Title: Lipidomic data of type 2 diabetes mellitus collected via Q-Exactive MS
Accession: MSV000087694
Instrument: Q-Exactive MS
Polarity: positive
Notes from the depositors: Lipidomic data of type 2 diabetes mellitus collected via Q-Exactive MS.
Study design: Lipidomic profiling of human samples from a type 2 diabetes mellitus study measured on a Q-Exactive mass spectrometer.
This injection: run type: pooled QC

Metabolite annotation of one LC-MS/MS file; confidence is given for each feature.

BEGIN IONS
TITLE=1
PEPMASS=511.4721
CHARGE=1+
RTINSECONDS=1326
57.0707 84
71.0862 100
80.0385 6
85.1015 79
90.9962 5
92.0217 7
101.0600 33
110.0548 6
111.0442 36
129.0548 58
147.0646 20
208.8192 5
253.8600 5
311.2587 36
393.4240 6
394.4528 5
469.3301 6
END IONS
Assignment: The ion is C32H63O4+. Confidence 0.99.
Annotated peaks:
  57.0707: C4H9+
  71.0862: C5H11+
  85.1015: C6H13+
  101.0600: C5H9O2+
  111.0442: C6H7O2+
  129.0548: C6H9O3+
  147.0646: C6H11O4+
  311.2587: C19H35O3+

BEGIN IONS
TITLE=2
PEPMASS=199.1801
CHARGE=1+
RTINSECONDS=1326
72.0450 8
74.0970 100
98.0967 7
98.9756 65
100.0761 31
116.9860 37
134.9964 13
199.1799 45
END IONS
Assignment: Ion C11H23N2O+, likely [M+H]+ of C11H22N2O; structure open. Confidence 0.95.
Annotated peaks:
  72.0450: C3H6NO+ (C8H17N lost)
  74.0970: C4H12N+ (C7H11NO lost)
  98.0967: C6H12N+ (C5H11NO lost)
  100.0761: C5H10NO+ (C6H13N lost)
  199.1799: C11H23N2O+ (precursor)
Chance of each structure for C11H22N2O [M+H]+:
  3-cyclohexyl-1,1-diethylurea, CCN(CC)C(=O)NC1CCCCC1, p=0.13
  something else, p=0.87

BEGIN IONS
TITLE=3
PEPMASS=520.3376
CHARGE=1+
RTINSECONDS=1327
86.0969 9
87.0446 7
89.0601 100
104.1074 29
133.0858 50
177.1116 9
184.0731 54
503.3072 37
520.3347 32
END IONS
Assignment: [M+H]+ of LPC 18:2, C26H50NO7P (rule-based lipid annotation).
Annotated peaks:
  86.0969: C5H12N+
  87.0446: C4H7O2+
  104.1074: C5H14NO+
  184.0731: C5H15NO4P+

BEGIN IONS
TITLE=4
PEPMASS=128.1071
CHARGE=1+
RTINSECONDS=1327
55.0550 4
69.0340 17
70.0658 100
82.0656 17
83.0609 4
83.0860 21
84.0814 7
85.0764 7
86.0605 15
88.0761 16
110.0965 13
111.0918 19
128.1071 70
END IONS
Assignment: The ion is C7H14NO+. Confidence 0.99.
Annotated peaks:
  55.0550: C4H7+ (C3H7NO lost)
  69.0340: C4H5O+ (C3H9N lost)
  70.0658: C4H8N+ (C3H6O lost)
  82.0656: C5H8N+ (C2H6O lost)
  83.0860: C6H11+ (CH3NO lost)
  84.0814: C5H10N+ (C2H4O lost)
  86.0605: C4H8NO+ (C3H6 lost)
  88.0761: C4H10NO+ (C3H4 lost)
  110.0965: C7H12N+ (H2O lost)
  128.1071: C7H14NO+ (precursor)

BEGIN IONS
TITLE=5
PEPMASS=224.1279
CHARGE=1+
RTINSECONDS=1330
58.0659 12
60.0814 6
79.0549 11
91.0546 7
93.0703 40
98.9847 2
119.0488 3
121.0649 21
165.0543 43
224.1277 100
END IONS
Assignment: The ion is C12H18NO3+. Confidence 1.00.
Annotated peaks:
  58.0659: C3H8N+ (C9H10O3 lost)
  60.0814: C3H10N+ (C9H8O3 lost)
  79.0549: C6H7+ (C6H11NO3 lost)
  91.0546: C7H7+ (C5H11NO3 lost)
  93.0703: C7H9+ (C5H9NO3 lost)
  119.0488: C8H7O+ (C4H11NO2 lost)
  121.0649: C8H9O+ (C4H9NO2 lost)
  165.0543: C9H9O3+ (C3H9N lost)
  224.1277: C12H18NO3+ (precursor)
Chance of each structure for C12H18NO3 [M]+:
  tyrosine betaine, C[N+](C)(C)C(Cc1ccc(O)cc1)C(=O)O, p=0.10
  C[N+](C)(C)CC(OC(=O)O)c1ccccc1 (in silico), p=0.05
  something else, p=0.85
